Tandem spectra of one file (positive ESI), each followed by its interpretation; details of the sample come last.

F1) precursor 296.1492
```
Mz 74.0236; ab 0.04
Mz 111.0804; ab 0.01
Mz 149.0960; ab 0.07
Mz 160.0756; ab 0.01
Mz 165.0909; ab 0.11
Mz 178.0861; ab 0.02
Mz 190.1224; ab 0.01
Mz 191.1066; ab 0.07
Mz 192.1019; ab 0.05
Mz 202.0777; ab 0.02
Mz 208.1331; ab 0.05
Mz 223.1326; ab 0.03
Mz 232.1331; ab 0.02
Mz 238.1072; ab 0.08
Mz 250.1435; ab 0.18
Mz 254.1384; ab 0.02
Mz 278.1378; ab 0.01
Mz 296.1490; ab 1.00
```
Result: C15H22NO5+; most likely C15H21NO5 as [M+H]+. No structure assigned. Retention 3.0 min.
Peak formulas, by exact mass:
  74.0236 C2H4NO2+
  111.0804 C7H11O+
  149.0960 C10H13O+
  160.0756 C10H10NO+
  165.0909 C10H13O2+
  178.0861 C10H12NO2+
  190.1224 C12H16NO+
  191.1066 C12H15O2+
  192.1019 C11H14NO2+
  208.1331 C12H18NO2+ (C3H4O3 lost)
  223.1326 C13H19O3+ (C2H3NO2 lost)
  232.1331 C14H18NO2+ (CH2O2 + H2O lost)
  238.1072 C12H16NO4+ (C3H6O lost)
  250.1435 C14H20NO3+ (CH2O2 lost)
  254.1384 C13H20NO4+ (C2H2O lost)
  278.1378 C15H20NO4+ (H2O lost)
  296.1490 C15H22NO5+ precursor

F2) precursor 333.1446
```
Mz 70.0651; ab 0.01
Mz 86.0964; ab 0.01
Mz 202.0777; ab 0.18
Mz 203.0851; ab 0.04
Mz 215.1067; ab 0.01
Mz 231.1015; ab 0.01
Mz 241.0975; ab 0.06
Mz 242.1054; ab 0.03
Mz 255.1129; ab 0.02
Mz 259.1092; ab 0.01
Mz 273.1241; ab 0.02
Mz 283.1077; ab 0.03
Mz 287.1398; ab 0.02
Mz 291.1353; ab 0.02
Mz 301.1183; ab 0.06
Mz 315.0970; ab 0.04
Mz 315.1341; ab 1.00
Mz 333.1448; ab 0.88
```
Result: The ion is C17H21N2O5+. Retention 2.8 min.
Peak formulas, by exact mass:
  241.0975 C14H13N2O2+ (C3H8O3 lost)
  301.1183 C16H17N2O4+ (CH4O lost)
  315.1341 C17H19N2O4+ (H2O lost)
  333.1448 C17H21N2O5+ precursor

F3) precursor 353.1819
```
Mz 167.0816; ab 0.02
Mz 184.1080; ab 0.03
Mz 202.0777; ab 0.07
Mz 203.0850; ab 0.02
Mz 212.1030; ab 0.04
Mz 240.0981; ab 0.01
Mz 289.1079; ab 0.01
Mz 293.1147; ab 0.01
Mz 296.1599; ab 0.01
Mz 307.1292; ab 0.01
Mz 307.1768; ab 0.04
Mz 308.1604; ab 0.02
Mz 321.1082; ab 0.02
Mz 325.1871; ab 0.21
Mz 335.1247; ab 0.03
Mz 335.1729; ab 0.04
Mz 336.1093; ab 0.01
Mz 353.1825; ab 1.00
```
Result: The ion is C16H25N4O5+. Retention 2.7 min.
Peak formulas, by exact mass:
  167.0816 C8H11N2O2+
  184.1080 C8H14N3O2+
  212.1030 C9H14N3O3+
  240.0981 C10H14N3O4+
  296.1599 C14H22N3O4+ (C2H3NO lost)
  307.1292 C15H19N2O5+ (CH6N2 lost)
  307.1768 C15H23N4O3+ (CH2O2 lost)
  308.1604 C15H22N3O4+ (CH3NO lost)
  325.1871 C15H25N4O4+ (CO lost)
  353.1825 C16H25N4O5+ precursor

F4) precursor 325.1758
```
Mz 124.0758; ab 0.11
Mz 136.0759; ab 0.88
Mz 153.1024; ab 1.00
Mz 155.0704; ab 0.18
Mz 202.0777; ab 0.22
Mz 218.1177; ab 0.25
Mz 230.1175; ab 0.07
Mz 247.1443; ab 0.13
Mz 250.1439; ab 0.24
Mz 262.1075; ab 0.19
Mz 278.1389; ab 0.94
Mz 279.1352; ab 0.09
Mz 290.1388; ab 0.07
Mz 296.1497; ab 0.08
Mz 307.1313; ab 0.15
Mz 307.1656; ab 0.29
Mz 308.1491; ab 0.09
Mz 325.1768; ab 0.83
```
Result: The ion is C16H25N2O5+. Retention 2.9 min.
Peak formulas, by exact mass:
  124.0758 C7H10NO+
  136.0759 C8H10NO+
  153.1024 C8H13N2O+
  155.0704 C8H11O3+
  218.1177 C13H16NO2+
  230.1175 C14H16NO2+ (C2H9NO3 lost)
  247.1443 C14H19N2O2+ (C2H6O3 lost)
  250.1439 C14H20NO3+ (C2H5NO2 lost)
  262.1075 C14H16NO4+ (C2H9NO lost)
  278.1389 C15H20NO4+ (CH5NO lost)
  290.1388 C16H20NO4+ (H2O + NH3 lost)
  296.1497 C15H22NO5+ (CH3N lost)
  307.1656 C16H23N2O4+ (H2O lost)
  308.1491 C16H22NO5+ (NH3 lost)
  325.1768 C16H25N2O5+ precursor

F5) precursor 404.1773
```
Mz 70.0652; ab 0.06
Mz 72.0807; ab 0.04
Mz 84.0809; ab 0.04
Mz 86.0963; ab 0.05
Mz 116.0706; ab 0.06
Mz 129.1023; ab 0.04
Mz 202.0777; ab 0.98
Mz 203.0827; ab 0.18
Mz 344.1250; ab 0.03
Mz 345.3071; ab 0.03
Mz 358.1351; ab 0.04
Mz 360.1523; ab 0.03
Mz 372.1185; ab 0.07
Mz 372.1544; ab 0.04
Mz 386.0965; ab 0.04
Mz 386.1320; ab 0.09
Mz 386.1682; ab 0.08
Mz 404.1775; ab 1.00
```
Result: Level 4: C21H23F2N3O3 | [M+H]+. Retention 2.7 min.
Peak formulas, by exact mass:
  70.0652 C4H8N+
  86.0963 C5H12N+
  116.0706 C5H10NO2+
  386.1682 C21H22F2N3O2+ (H2O lost)
  404.1775 C21H24F2N3O3+ precursor

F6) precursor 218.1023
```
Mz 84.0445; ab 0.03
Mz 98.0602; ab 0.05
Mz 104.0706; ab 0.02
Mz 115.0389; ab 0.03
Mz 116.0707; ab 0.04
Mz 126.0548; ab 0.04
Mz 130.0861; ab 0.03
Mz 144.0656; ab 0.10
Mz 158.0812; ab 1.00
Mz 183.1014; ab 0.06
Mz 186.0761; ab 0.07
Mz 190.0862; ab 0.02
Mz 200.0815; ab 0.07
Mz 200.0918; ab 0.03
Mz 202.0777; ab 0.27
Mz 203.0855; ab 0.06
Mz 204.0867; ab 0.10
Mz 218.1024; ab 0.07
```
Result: The ion is C9H16NO5+. Retention 2.9 min.
Peak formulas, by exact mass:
  98.0602 C5H8NO+
  116.0707 C5H10NO2+
  126.0548 C6H8NO2+ (C3H8O3 lost)
  144.0656 C6H10NO3+ (C3H6O2 lost)
  158.0812 C7H12NO3+ (C2H4O2 lost)
  186.0761 C8H12NO4+ (CH4O lost)
  204.0867 C8H14NO5+ (CH2 lost)
  218.1024 C9H16NO5+ precursor

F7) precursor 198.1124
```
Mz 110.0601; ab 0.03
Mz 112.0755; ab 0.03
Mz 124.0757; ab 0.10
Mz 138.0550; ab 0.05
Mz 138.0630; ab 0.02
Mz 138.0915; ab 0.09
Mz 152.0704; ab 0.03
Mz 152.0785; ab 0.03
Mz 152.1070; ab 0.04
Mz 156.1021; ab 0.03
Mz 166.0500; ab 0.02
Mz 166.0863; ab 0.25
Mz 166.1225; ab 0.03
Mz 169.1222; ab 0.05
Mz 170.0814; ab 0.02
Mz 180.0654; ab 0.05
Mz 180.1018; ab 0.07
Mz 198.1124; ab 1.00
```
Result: The ion is C10H16NO3+. Retention 2.8 min.
Peak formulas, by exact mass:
  110.0601 C6H8NO+ (C4H8O2 lost)
  112.0755 C6H10NO+ (C4H6O2 lost)
  124.0757 C7H10NO+ (C3H6O2 lost)
  138.0550 C7H8NO2+ (C3H8O lost)
  138.0915 C8H12NO+ (C2H4O2 lost)
  152.0704 C8H10NO2+ (C2H6O lost)
  152.1070 C9H14NO+ (CH2O2 lost)
  156.1021 C8H14NO2+ (C2H2O lost)
  166.0863 C9H12NO2+ (CH4O lost)
  170.0814 C8H12NO3+ (C2H4 lost)
  180.1018 C10H14NO2+ (H2O lost)
  198.1124 C10H16NO3+ precursor

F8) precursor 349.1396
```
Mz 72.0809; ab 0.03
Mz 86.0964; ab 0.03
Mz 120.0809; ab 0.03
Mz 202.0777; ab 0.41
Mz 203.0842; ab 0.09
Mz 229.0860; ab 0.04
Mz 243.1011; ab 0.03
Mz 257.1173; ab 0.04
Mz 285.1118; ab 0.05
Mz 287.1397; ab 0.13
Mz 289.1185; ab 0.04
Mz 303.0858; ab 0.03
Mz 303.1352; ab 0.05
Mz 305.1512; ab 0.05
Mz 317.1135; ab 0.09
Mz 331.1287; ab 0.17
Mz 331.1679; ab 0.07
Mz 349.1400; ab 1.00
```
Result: Best ion formula, uncertain: C17H21N2O6+. This ion alone may not settle the call. Retention 2.8 min.
Peak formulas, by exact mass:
  72.0809 C4H10N+
  86.0964 C5H12N+
  120.0809 C8H10N+
  229.0860 C14H13O3+
  243.1011 C15H15O3+
  257.1173 C16H17O3+ (CH4N2O3 lost)
  287.1397 C16H19N2O3+ (CH2O3 lost)
  289.1185 C15H17N2O4+ (C2H4O2 lost)
  303.0858 C16H15O6+ (CH6N2 lost)
  317.1135 C16H17N2O5+ (CH4O lost)
  331.1287 C17H19N2O5+ (H2O lost)
  349.1400 C17H21N2O6+ precursor

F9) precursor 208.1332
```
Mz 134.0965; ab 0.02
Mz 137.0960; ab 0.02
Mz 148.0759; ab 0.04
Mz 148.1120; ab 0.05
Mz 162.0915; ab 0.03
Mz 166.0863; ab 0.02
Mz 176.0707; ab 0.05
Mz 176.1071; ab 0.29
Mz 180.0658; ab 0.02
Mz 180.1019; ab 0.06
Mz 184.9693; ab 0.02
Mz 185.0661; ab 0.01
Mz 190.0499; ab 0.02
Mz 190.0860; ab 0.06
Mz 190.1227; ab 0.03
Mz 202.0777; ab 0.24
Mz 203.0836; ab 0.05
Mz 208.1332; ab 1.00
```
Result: The ion is C12H18NO2+. Retention 3.0 min.
Peak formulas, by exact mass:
  134.0965 C9H12N+ (C3H6O2 lost)
  137.0960 C9H13O+ (C3H5NO lost)
  148.0759 C9H10NO+ (C3H8O lost)
  148.1120 C10H14N+ (C2H4O2 lost)
  162.0915 C10H12NO+ (C2H6O lost)
  166.0863 C9H12NO2+ (C3H6 lost)
  176.1071 C11H14NO+ (CH4O lost)
  180.1019 C10H14NO2+ (C2H4 lost)
  190.1227 C12H16NO+ (H2O lost)
  208.1332 C12H18NO2+ precursor

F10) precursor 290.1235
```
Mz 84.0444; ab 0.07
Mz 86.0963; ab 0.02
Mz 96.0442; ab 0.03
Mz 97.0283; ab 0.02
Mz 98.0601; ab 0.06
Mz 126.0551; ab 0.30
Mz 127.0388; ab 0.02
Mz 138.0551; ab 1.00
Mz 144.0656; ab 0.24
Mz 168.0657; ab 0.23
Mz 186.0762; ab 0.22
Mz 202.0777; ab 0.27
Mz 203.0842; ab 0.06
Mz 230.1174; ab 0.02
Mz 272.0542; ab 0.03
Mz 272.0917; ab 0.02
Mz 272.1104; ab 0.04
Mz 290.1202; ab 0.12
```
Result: The ion is C12H20NO7+. Class: Organooxygen compounds. Retention 2.9 min.
Peak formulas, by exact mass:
  84.0444 C4H6NO+
  98.0601 C5H8NO+
  126.0551 C6H8NO2+
  138.0551 C7H8NO2+
  144.0656 C6H10NO3+
  168.0657 C8H10NO3+
  186.0762 C8H12NO4+
  290.1202 C12H20NO7+ precursor
Candidates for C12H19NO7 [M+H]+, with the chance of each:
  0.13 C=C(C)C(=O)OC1OC(CO)C(O)C(O)C1NC(C)=O
  0.04 CC(=O)N(C(=O)C1CC1)C1C(O)OC(CO)C(O)C1O (in silico)
  0.03 C=C(C)C(=O)OCC1OC(O)C(NC(C)=O)C(O)C1O
  0.80 something else

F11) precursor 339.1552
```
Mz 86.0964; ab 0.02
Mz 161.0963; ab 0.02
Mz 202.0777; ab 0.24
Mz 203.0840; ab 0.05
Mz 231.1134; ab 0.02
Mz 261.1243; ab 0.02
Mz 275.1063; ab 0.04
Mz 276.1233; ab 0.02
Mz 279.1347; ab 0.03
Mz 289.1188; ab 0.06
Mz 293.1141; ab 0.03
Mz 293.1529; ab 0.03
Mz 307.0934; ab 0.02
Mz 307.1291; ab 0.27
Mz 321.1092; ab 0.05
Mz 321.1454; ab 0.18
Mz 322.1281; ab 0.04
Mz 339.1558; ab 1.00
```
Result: The ion is C16H23N2O6+. This ion alone may not settle the call. Retention 2.8 min.
Peak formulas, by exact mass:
  86.0964 C5H12N+
  161.0963 C11H13O+
  231.1134 C13H15N2O2+
  261.1243 C14H17N2O3+ (C2H6O3 lost)
  276.1233 C15H18NO4+ (CH5NO2 lost)
  279.1347 C14H19N2O4+ (C2H4O2 lost)
  289.1188 C15H17N2O4+ (CH6O2 lost)
  293.1141 C14H17N2O5+ (C2H6O lost)
  307.1291 C15H19N2O5+ (CH4O lost)
  321.1454 C16H21N2O5+ (H2O lost)
  322.1281 C16H20NO6+ (NH3 lost)
  339.1558 C16H23N2O6+ precursor

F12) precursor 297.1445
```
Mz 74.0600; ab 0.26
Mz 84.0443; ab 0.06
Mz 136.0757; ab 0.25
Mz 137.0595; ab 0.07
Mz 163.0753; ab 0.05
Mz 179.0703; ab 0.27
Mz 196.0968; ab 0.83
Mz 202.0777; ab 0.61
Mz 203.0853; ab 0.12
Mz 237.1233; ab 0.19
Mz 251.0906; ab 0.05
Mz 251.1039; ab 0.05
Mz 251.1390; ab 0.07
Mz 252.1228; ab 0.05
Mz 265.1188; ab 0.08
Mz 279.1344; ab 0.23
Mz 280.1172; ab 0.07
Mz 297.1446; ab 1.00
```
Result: C14H21N2O5+; most likely C14H20N2O5 as [M+H]+. No structure assigned. Class: Carboxylic acids and derivatives. Retention 2.8 min.
Peak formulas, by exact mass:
  74.0600 C3H8NO+
  84.0443 C4H6NO+
  136.0757 C8H10NO+
  137.0595 C8H9O2+
  163.0753 C10H11O2+
  179.0703 C10H11O3+
  196.0968 C10H14NO3+
  237.1233 C12H17N2O3+ (C2H4O2 lost)
  251.0906 C13H15O5+ (CH6N2 lost)
  251.1390 C13H19N2O3+ (CH2O2 lost)
  252.1228 C13H18NO4+ (CH3NO lost)
  265.1188 C13H17N2O4+ (CH4O lost)
  279.1344 C14H19N2O4+ (H2O lost)
  280.1172 C14H18NO5+ (NH3 lost)
  297.1446 C14H21N2O5+ precursor

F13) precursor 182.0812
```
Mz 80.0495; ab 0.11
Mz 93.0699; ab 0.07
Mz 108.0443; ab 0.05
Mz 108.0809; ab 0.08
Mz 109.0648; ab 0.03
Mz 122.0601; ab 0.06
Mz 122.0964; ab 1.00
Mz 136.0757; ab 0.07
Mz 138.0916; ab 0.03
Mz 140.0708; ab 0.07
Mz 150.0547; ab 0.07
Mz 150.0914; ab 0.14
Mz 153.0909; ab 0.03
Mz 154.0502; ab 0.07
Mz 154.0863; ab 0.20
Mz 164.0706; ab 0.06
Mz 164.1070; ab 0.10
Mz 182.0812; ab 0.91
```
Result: The ion is C9H12NO3+. Retention 2.8 min.
Peak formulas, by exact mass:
  80.0495 C5H6N+
  93.0699 C7H9+ (C2H3NO3 lost)
  108.0443 C6H6NO+ (C3H6O2 lost)
  108.0809 C7H10N+ (C2H2O3 lost)
  122.0601 C7H8NO+ (C2H4O2 lost)
  136.0757 C8H10NO+ (CH2O2 lost)
  140.0708 C7H10NO2+ (C2H2O lost)
  150.0547 C8H8NO2+ (CH4O lost)
  154.0502 C7H8NO3+ (C2H4 lost)
  154.0863 C8H12NO2+ (CO lost)
  164.0706 C9H10NO2+ (H2O lost)
  182.0812 C9H12NO3+ precursor

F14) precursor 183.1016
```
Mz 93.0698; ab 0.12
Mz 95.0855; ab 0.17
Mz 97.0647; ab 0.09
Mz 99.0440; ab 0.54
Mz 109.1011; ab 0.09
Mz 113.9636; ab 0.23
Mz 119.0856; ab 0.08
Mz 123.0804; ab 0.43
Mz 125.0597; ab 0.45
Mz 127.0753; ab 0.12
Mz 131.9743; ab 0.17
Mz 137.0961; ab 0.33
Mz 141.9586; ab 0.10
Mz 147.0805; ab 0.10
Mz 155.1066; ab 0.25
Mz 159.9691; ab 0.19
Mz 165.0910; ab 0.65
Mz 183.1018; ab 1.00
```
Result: The ion is C10H15O3+. Retention 2.9 min.
Peak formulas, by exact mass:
  93.0698 C7H9+ (C3H6O3 lost)
  95.0855 C7H11+ (C3H4O3 lost)
  97.0647 C6H9O+ (C4H6O2 lost)
  99.0440 C5H7O2+ (C5H8O lost)
  109.1011 C8H13+ (C2H2O3 lost)
  119.0856 C9H11+ (CH2O2 + H2O lost)
  123.0804 C8H11O+ (C2H4O2 lost)
  125.0597 C7H9O2+ (C3H6O lost)
  127.0753 C7H11O2+ (C3H4O lost)
  137.0961 C9H13O+ (CH2O2 lost)
  147.0805 C10H11O+ (2 H2O lost)
  155.1066 C9H15O2+ (CO lost)
  165.0910 C10H13O2+ (H2O lost)
  183.1018 C10H15O3+ precursor

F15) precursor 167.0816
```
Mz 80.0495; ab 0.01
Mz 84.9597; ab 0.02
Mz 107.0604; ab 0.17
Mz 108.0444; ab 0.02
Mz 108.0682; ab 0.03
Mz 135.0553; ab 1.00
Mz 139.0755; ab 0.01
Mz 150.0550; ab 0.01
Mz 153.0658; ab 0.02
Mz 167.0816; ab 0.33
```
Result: The ion is C8H11N2O2+. Retention 3.0 min.
Peak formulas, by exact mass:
  107.0604 C6H7N2+ (C2H4O2 lost)
  135.0553 C7H7N2O+ (CH4O lost)
  167.0816 C8H11N2O2+ precursor

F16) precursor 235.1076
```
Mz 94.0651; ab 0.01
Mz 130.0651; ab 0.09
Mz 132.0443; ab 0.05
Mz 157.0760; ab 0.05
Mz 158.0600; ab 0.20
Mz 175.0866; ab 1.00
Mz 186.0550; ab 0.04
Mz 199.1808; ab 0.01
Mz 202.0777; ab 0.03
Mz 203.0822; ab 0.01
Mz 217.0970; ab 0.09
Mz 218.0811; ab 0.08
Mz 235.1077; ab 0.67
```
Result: C12H15N2O3+; most likely C12H14N2O3 as [M+H]+. No structure assigned. Retention 2.9 min.
Peak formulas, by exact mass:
  130.0651 C9H8N+
  132.0443 C8H6NO+
  157.0760 C10H9N2+ (C2H6O3 lost)
  158.0600 C10H8NO+ (C2H7NO2 lost)
  175.0866 C10H11N2O+ (C2H4O2 lost)
  217.0970 C12H13N2O2+ (H2O lost)
  218.0811 C12H12NO3+ (NH3 lost)
  235.1077 C12H15N2O3+ precursor
Candidates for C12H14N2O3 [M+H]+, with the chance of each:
  0.15 COC(=O)C(N)CC1C(=O)Nc2ccccc21 (in silico)
  0.05 COC(=O)CC1c2ccccc2NC(=O)C1N
  0.05 COC(=O)C1CC2c3ccccc3NOC2N1
  0.05 COC(=O)C1CC2(O)c3ccccc3NC2N1
  0.70 something else

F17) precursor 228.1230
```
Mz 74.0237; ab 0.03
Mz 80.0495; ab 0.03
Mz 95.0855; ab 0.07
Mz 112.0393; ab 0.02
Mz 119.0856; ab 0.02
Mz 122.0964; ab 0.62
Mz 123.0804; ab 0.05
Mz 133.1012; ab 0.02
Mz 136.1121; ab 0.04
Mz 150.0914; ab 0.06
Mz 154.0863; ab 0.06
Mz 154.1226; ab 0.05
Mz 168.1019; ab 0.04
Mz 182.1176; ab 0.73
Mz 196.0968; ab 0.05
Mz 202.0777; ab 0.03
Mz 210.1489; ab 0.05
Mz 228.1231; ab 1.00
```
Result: C11H18NO4+; most likely C11H17NO4 as [M+H]+. No structure assigned. Class: Carboxylic acids and derivatives. Retention 2.8 min.
Peak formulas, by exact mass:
  74.0237 C2H4NO2+
  80.0495 C5H6N+
  95.0855 C7H11+
  122.0964 C8H12N+
  123.0804 C8H11O+
  136.1121 C9H14N+ (C2H4O4 lost)
  150.0914 C9H12NO+ (C2H6O3 lost)
  154.0863 C8H12NO2+ (C3H6O2 lost)
  154.1226 C9H16NO+ (C2H2O3 lost)
  168.1019 C9H14NO2+ (C2H4O2 lost)
  182.1176 C10H16NO2+ (CH2O2 lost)
  196.0968 C10H14NO3+ (CH4O lost)
  228.1231 C11H18NO4+ precursor
Candidates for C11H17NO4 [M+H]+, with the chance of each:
  0.15 C=C(C)C1CNC(C(=O)O)C1CC(=O)OC (in silico)
  0.85 something else

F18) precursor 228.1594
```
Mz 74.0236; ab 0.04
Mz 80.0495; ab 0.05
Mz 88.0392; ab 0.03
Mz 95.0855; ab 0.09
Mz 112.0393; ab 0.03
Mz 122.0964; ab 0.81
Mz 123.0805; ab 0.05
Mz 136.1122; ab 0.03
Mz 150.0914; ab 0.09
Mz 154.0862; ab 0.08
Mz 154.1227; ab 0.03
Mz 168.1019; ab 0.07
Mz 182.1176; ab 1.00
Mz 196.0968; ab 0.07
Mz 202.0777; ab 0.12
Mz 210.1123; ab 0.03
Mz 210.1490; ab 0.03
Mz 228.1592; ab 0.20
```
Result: C12H22NO3+; most likely C12H21NO3 as [M+H]+. No structure assigned. Retention 2.8 min.
Peak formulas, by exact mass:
  74.0236 C2H4NO2+
  80.0495 C5H6N+
  95.0855 C7H11+
  122.0964 C8H12N+
  123.0805 C8H11O+
  150.0914 C9H12NO+ (C3H10O2 lost)
  154.0862 C8H12NO2+ (C4H10O lost)
  168.1019 C9H14NO2+ (C3H8O lost)
  182.1176 C10H16NO2+ (C2H6O lost)
  228.1592 C12H22NO3+ precursor

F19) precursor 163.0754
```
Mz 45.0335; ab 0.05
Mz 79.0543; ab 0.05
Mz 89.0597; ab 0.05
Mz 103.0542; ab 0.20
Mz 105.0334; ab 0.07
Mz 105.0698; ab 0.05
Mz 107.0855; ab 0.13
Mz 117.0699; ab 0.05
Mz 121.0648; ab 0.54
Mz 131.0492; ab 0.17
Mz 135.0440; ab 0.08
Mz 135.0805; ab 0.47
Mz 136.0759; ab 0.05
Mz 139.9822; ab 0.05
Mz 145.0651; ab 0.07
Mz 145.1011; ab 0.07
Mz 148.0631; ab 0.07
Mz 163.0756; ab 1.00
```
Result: The ion is C10H11O2+. Retention 2.9 min.
Peak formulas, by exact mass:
  45.0335 C2H5O+
  79.0543 C6H7+ (C4H4O2 lost)
  103.0542 C8H7+ (C2H4O2 lost)
  105.0334 C7H5O+ (C3H6O lost)
  105.0698 C8H9+ (C2H2O2 lost)
  107.0855 C8H11+ (C2O2 lost)
  117.0699 C9H9+ (CH2O2 lost)
  121.0648 C8H9O+ (C2H2O lost)
  131.0492 C9H7O+ (CH4O lost)
  135.0440 C8H7O2+ (C2H4 lost)
  135.0805 C9H11O+ (CO lost)
  145.0651 C10H9O+ (H2O lost)
  163.0756 C10H11O2+ precursor

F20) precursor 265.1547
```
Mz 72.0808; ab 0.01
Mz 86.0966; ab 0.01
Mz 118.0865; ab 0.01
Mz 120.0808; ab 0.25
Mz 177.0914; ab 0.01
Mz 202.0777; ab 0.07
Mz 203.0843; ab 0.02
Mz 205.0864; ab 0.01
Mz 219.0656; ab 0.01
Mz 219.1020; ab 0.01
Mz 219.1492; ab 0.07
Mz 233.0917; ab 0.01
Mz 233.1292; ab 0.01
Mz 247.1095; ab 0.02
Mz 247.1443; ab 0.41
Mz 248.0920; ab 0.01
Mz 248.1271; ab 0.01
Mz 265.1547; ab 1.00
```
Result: The ion is C14H21N2O3+. Class: Carboxylic acids and derivatives. Retention 2.8 min.
Peak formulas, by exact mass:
  120.0808 C8H10N+
  219.1492 C13H19N2O+ (CH2O2 lost)
  247.1443 C14H19N2O2+ (H2O lost)
  265.1547 C14H21N2O3+ precursor

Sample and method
Listed for the study as a whole: Synechococcus, environmental samples
Mass spectrometer: Orbitrap Exploris 480
Study design: An interlaboratory ring trial of LC-MS/MS on dissolved organic matter (DOM) from seawater mixed with a Synechococcus algal extract at defined proportions. The design compares sample mixes of marine DOM and algal extract, with blanks and QC mixes, to test reproducibility across laboratories.
Method: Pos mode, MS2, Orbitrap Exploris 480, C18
Material: DOM extract with medium algal extract (15 ug)
Data set: DOM Interlab Ring Trial LCMS - Lab 26
